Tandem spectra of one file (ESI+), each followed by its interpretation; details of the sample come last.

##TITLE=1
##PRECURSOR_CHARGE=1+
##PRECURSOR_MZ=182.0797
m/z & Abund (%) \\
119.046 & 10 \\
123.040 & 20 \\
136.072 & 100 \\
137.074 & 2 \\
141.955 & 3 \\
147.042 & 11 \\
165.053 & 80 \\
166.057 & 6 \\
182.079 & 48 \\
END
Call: [M+H]+ of Tyrosine (C9H11NO3); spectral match. NC(Cc1ccc(O)cc1)C(=O)O No standard was run, so an isomer is possible. Belongs to Carboxylic acids and derivatives. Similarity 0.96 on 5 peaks. Eluted at 0.3 min.
Assigned peaks: 147.042 = C9H7O2+ (loss of H2O + NH3) | 165.053 = C9H9O3+ (loss of NH3) | 182.079 = precursor

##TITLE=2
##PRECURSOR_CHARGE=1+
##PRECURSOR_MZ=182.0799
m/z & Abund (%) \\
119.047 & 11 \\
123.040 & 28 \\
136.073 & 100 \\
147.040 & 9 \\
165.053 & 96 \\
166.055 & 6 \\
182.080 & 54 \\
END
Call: C9H11NO3, seen as [M+H]+. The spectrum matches Tyrosine, NC(Cc1ccc(O)cc1)C(=O)O (MSI level 2). No standard was run, so an isomer is possible. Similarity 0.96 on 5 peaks. Eluted at 0.4 min.
Assigned peaks: 165.053 = C9H9O3+ (loss of NH3) | 182.080 = precursor

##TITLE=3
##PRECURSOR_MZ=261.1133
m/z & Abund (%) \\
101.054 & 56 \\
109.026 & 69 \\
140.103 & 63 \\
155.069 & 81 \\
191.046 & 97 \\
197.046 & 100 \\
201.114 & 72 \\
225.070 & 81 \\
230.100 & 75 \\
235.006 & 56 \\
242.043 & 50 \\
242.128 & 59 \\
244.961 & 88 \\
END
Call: No annotation. Eluted at 0.7 min.

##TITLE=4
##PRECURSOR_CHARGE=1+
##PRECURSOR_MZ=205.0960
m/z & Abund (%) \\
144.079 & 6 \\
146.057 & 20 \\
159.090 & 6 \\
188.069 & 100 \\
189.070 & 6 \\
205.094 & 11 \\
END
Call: [M+H]+, C11H12N2O2, NC(Cc1c[nH]c2ccccc12)C(=O)O, Tryptophan [level 2] The isomer O=C(O)CNCc1c[nH]c2ccccc12 fits about as well. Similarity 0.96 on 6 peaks. Eluted at 1.3 min.
Assigned peaks: 144.079 = C10H10N+ (loss of CH3NO2) | 159.090 = C10H11N2+ (loss of CH2O2) | 188.069 = C11H10NO2+ (loss of NH3) | 205.094 = precursor

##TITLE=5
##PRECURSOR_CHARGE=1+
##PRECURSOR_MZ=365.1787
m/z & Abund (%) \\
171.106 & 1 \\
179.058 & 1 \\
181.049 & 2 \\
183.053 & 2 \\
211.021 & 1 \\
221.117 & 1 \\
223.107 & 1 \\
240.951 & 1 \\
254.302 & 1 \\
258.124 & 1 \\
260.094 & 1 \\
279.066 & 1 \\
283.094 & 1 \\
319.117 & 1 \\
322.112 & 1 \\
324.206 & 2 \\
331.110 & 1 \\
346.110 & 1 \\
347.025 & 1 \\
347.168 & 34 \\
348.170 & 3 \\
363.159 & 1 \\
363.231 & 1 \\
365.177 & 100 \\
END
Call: Formula C21H21FN4O ([M+H]+), rings plus double bonds: 13. No structure assigned. Eluted at 2.2 min.
Assigned peaks: 183.053 = C11H7N2O+ (loss of C10H15FN2) | 347.168 = C21H20FN4+ (loss of H2O) | 365.177 = precursor

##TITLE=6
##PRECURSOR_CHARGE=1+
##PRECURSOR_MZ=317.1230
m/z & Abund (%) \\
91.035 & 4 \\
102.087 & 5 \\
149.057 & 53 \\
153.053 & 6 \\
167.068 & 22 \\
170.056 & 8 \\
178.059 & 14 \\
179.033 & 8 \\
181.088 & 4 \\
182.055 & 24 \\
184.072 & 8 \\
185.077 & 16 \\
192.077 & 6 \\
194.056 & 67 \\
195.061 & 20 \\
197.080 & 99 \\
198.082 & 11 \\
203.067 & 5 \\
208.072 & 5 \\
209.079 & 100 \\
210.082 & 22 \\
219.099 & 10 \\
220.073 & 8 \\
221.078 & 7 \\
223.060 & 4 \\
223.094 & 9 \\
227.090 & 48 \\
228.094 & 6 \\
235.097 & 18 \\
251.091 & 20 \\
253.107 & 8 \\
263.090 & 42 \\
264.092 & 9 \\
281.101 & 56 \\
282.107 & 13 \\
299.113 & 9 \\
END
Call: C14H21O8+; most likely C14H20O8 as [M+H]+. No structure assigned. Estimated probability 0.98. Eluted at 2.3 min.
Assigned peaks: 153.053 = C8H9O3+ (loss of C6H12O5) | 167.068 = C9H11O3+ (loss of C5H10O5) | 197.080 = C10H13O4+ (loss of C4H8O4) | 209.079 = C11H13O4+ (loss of C3H8O4) | 219.099 = C13H15O3+ (loss of CH6O5) | 221.078 = C12H13O4+ (loss of C2H8O4) | 223.060 = C11H11O5+ (loss of C3H10O3) | 223.094 = C12H15O4+ (loss of C2H6O4) | 227.090 = C11H15O5+ (loss of C3H6O3) | 235.097 = C13H15O4+ (loss of CH6O4) | 251.091 = C13H15O5+ (loss of CH6O3) | 253.107 = C13H17O5+ (loss of CH2O2 + H2O) | 263.090 = C14H15O5+ (loss of 3 H2O) | 281.101 = C14H17O6+ (loss of 2 H2O) | 299.113 = C14H19O7+ (loss of H2O)

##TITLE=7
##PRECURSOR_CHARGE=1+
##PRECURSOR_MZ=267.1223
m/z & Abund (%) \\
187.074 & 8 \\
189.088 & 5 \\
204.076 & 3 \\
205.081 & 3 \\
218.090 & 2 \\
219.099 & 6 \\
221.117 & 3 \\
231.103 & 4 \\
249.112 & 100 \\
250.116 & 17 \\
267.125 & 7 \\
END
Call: C14H19O5+; most likely C14H18O5 as [M+H]+. No structure assigned. Estimated probability 0.96. Eluted at 2.5 min.
Assigned peaks: 187.074 = C12H11O2+ (loss of C2H8O3) | 219.099 = C13H15O3+ (loss of CH4O2) | 249.112 = C14H17O4+ (loss of H2O)

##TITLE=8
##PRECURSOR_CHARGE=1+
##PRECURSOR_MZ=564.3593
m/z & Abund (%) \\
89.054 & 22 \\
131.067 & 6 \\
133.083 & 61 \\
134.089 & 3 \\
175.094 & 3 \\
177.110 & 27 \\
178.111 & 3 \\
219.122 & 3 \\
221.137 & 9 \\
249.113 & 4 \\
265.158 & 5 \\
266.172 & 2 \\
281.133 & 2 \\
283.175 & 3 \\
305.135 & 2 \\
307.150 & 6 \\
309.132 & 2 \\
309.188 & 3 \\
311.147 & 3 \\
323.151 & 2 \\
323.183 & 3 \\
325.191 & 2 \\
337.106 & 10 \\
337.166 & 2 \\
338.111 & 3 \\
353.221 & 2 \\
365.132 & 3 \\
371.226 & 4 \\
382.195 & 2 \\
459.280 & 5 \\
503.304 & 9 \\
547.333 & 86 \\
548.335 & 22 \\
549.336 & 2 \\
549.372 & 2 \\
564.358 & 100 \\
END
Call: dodecaethylene glycol, OCCOCCOCCOCCOCCOCCOCCOCCOCCOCCOCCOCCO; C24H50O13, [M+NH4]+. No standard was run. Likely class: Organooxygen compounds. Estimated probability 0.95. Eluted at 2.6 min.
Assigned peaks: 177.110 = C8H17O4+ | 221.137 = C10H21O5+ | 265.158 = C19H21O+ | 307.150 = C17H23O5+ | 371.226 = C16H35O9+ (loss of C8H19NO4) | 459.280 = C20H43O11+ (loss of C4H11NO2) | 503.304 = C22H47O12+ (loss of C2H7NO) | 547.333 = C24H51O13+ (loss of NH3) | 564.358 = precursor
Chance of each structure for C24H50O13 [M+NH4]+: 0.95 dodecaethylene glycol, OCCOCCOCCOCCOCCOCCOCCOCCOCCOCCOCCOCCO | 0.05 something else

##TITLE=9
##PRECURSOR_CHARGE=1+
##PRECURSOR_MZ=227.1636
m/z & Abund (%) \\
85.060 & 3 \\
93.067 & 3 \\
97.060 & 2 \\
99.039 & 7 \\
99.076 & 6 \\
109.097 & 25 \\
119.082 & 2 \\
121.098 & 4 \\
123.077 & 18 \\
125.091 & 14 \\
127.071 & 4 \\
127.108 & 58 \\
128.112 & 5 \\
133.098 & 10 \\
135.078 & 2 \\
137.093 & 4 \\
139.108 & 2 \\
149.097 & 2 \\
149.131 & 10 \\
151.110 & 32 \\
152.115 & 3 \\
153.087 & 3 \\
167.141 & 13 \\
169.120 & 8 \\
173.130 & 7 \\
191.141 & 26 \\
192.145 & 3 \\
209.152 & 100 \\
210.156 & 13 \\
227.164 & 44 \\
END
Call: C13H23O3+; most likely C13H22O3 as [M+H]+. No structure assigned. Estimated probability 0.97. Eluted at 2.7 min.
Assigned peaks: 149.131 = C11H17+ (loss of C2H6O3) | 151.110 = C10H15O+ (loss of C3H8O2) | 167.141 = C11H19O+ (loss of C2H4O2) | 169.120 = C10H17O2+ (loss of C3H6O) | 173.130 = C13H17+ (loss of 3 H2O) | 191.141 = C13H19O+ (loss of 2 H2O) | 209.152 = C13H21O2+ (loss of H2O) | 227.164 = precursor

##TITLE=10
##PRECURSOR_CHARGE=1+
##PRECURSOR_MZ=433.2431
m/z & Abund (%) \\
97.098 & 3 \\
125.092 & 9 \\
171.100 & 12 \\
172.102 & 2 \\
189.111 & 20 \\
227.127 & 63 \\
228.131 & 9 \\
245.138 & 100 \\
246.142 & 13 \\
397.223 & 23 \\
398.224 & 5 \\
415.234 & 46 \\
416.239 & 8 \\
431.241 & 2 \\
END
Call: Tentative composition C21H37O9+. Eluted at 3.4 min.
Assigned peaks: 171.100 = C9H15O3+ | 189.111 = C9H17O4+ | 227.127 = C12H19O4+ | 245.138 = C12H21O5+ (loss of C9H16O4) | 397.223 = C21H33O7+ (loss of 2 H2O) | 415.234 = C21H35O8+ (loss of H2O)

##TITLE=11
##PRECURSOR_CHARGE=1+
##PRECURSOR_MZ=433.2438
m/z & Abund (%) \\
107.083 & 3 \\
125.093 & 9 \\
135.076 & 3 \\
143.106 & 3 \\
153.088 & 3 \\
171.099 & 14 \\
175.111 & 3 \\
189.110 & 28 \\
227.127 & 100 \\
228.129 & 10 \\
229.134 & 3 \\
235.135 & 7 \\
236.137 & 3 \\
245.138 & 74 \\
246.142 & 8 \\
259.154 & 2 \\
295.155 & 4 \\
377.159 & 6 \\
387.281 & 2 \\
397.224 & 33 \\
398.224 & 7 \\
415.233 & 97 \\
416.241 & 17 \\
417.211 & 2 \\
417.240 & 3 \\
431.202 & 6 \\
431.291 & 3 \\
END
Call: Tentative composition C21H37O9+. Eluted at 3.5 min.
Assigned peaks: 171.099 = C9H15O3+ | 189.110 = C9H17O4+ | 227.127 = C12H19O4+ | 245.138 = C12H21O5+ (loss of C9H16O4) | 397.224 = C21H33O7+ (loss of 2 H2O) | 415.233 = C21H35O8+ (loss of H2O)

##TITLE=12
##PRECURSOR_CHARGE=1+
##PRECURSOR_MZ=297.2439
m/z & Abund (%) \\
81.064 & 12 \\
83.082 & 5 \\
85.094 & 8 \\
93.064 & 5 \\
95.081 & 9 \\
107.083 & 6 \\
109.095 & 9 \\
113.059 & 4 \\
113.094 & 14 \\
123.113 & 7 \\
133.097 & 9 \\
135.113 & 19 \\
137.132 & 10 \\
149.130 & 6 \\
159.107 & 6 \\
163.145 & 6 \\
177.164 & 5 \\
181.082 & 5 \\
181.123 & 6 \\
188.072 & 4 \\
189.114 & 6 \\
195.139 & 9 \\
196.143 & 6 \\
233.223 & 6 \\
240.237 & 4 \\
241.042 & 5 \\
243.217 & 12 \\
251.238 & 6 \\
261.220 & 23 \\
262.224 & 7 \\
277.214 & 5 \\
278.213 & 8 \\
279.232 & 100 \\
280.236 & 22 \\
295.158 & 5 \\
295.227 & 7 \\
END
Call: The ion is C18H33O3+. Estimated probability 0.98. Eluted at 3.8 min.
Assigned peaks: 113.059 = C6H9O2+ (loss of C12H24O) | 113.094 = C7H13O+ (loss of C11H20O2) | 137.132 = C10H17+ (loss of C8H16O3) | 177.164 = C13H21+ (loss of C5H12O3) | 181.123 = C11H17O2+ (loss of C7H16O) | 195.139 = C12H19O2+ (loss of C6H14O) | 251.238 = C17H31O+ (loss of CH2O2) | 261.220 = C18H29O+ (loss of 2 H2O) | 279.232 = C18H31O2+ (loss of H2O)

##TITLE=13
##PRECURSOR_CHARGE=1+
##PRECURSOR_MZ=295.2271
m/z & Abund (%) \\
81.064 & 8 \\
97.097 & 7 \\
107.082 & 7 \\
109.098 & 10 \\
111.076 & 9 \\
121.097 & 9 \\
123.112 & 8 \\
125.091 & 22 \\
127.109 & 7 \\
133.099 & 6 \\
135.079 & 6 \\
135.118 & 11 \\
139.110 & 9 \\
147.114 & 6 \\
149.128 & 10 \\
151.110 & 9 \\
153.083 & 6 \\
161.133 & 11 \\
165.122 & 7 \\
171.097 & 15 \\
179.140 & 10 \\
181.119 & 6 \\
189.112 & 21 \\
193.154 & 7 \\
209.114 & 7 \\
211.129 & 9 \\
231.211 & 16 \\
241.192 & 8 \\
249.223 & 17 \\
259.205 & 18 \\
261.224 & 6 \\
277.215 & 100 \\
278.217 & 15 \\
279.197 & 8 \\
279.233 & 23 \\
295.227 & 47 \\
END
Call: The ion is C18H31O3+. Estimated probability 0.99. Eluted at 4.0 min.
Assigned peaks: 133.099 = C10H13+ (loss of C8H18O3) | 135.079 = C9H11O+ (loss of C9H20O2) | 139.110 = C9H15O+ (loss of C9H16O2) | 151.110 = C10H15O+ (loss of C8H16O2) | 161.133 = C12H17+ (loss of C6H14O3) | 179.140 = C12H19O+ (loss of C6H12O2) | 209.114 = C12H17O3+ (loss of C6H14) | 231.211 = C17H27+ (loss of CH2O2 + H2O) | 241.192 = C18H25+ (loss of 3 H2O) | 249.223 = C17H29O+ (loss of CH2O2) | 259.205 = C18H27O+ (loss of 2 H2O) | 277.215 = C18H29O2+ (loss of H2O) | 295.227 = precursor

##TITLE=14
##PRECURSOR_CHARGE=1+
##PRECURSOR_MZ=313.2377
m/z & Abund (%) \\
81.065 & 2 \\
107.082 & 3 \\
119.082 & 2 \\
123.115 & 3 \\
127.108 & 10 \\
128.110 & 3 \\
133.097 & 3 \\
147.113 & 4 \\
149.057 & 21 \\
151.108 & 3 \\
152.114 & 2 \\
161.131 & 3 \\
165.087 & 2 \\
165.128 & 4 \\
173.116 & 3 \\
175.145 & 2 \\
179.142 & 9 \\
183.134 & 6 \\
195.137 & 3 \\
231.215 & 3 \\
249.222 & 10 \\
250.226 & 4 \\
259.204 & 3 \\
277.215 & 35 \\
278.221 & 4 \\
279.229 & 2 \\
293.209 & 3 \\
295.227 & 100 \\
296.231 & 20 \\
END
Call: C18H33O4+; most likely C18H32O4 as [M+H]+. No structure assigned. Likely class: Fatty Acyls. Estimated probability 0.84. Eluted at 4.1 min.
Assigned peaks: 179.142 = C12H19O+ (loss of C6H14O3) | 249.222 = C17H29O+ (loss of CH2O2 + H2O) | 277.215 = C18H29O2+ (loss of 2 H2O) | 295.227 = C18H31O3+ (loss of H2O)

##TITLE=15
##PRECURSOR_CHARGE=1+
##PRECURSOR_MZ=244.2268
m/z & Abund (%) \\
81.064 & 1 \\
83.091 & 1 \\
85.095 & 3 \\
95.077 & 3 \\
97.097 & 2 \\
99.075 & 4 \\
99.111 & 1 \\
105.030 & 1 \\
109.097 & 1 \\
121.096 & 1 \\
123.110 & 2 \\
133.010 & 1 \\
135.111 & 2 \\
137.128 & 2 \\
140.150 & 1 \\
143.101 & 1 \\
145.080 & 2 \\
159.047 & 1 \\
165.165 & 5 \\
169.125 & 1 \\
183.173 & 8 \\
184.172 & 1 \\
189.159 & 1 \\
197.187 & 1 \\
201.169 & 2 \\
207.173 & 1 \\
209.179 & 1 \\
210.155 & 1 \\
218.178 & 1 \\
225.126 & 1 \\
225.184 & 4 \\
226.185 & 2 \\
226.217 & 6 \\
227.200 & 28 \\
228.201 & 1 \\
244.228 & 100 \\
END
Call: C14H30NO2+; most likely C14H29NO2 as [M+H]+. No structure assigned. Estimated probability 0.96. Eluted at 4.1 min.
Assigned peaks: 165.165 = C12H21+ (loss of C2H9NO2) | 183.173 = C12H23O+ (loss of C2H7NO) | 226.217 = C14H28NO+ (loss of H2O) | 227.200 = C14H27O2+ (loss of NH3) | 244.228 = precursor
Chance of each structure for C14H29NO2 [M+H]+: 0.43 N-lauroylethanolamine, CCCCCCCCCCCC(=O)NCCO | 0.57 something else

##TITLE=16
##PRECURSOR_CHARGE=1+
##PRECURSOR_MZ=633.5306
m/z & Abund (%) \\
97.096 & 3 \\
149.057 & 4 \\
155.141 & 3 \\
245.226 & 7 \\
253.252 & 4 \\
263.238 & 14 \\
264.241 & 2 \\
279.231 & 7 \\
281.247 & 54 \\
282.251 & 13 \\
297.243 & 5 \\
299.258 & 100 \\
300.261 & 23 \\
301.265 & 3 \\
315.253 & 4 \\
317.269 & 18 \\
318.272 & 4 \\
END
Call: The ion is C36H73O8+. Likely class: Fatty Acyls. Estimated probability 1.00. Eluted at 4.2 min.
Assigned peaks: 245.226 = C18H29+ | 253.252 = C17H33O+ | 263.238 = C18H31O+ | 279.231 = C18H31O2+ | 281.247 = C18H33O2+ | 297.243 = C18H33O3+ | 299.258 = C18H35O3+ | 317.269 = C18H37O4+

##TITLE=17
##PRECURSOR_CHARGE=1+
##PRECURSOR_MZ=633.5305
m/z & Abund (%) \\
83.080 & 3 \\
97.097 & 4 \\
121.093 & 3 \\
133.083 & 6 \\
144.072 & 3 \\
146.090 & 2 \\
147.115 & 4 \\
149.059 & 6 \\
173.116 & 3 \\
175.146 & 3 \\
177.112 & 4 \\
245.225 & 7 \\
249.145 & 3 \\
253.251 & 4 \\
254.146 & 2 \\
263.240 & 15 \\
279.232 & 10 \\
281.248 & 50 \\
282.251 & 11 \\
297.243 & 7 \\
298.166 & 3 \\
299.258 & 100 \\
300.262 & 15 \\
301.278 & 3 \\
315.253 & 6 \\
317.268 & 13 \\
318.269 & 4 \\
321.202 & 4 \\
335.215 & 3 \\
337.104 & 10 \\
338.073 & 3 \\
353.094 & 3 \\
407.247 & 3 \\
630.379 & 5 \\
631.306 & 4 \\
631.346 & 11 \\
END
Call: The ion is C36H73O8+. Likely class: Fatty Acyls. Estimated probability 1.00. Eluted at 4.3 min.
Assigned peaks: 149.059 = C9H9O2+ | 245.225 = C18H29+ | 279.232 = C18H31O2+ | 281.248 = C18H33O2+ | 297.243 = C18H33O3+ | 299.258 = C18H35O3+ | 315.253 = C18H35O4+ | 317.268 = C18H37O4+

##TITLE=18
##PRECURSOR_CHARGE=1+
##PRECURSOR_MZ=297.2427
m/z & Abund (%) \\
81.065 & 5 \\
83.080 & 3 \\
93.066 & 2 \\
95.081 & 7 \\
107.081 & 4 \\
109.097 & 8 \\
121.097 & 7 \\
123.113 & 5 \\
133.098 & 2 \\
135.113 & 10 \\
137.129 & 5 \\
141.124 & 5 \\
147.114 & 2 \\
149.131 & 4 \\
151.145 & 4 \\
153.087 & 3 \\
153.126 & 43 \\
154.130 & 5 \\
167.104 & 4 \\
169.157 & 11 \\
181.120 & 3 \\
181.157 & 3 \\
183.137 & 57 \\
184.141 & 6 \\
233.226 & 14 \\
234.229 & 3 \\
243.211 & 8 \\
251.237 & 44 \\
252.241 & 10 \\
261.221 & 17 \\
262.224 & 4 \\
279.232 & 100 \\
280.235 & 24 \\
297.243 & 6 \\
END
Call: C18H33O3+; most likely C18H32O3 as [M+H]+. No structure assigned. Estimated probability 0.86. Eluted at 4.7 min.
Assigned peaks: 153.126 = C10H17O+ (loss of C8H16O2) | 169.157 = C11H21O+ (loss of C7H12O2) | 183.137 = C11H19O2+ (loss of C7H14O) | 233.226 = C17H29+ (loss of CH2O2 + H2O) | 243.211 = C18H27+ (loss of 3 H2O) | 251.237 = C17H31O+ (loss of CH2O2) | 261.221 = C18H29O+ (loss of 2 H2O) | 279.232 = C18H31O2+ (loss of H2O) | 297.243 = precursor

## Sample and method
Species: Homo sapiens
Acquired on: maXis
Sample: material: skin; clinical group: healthy
Study: DrugMetabolism
Repository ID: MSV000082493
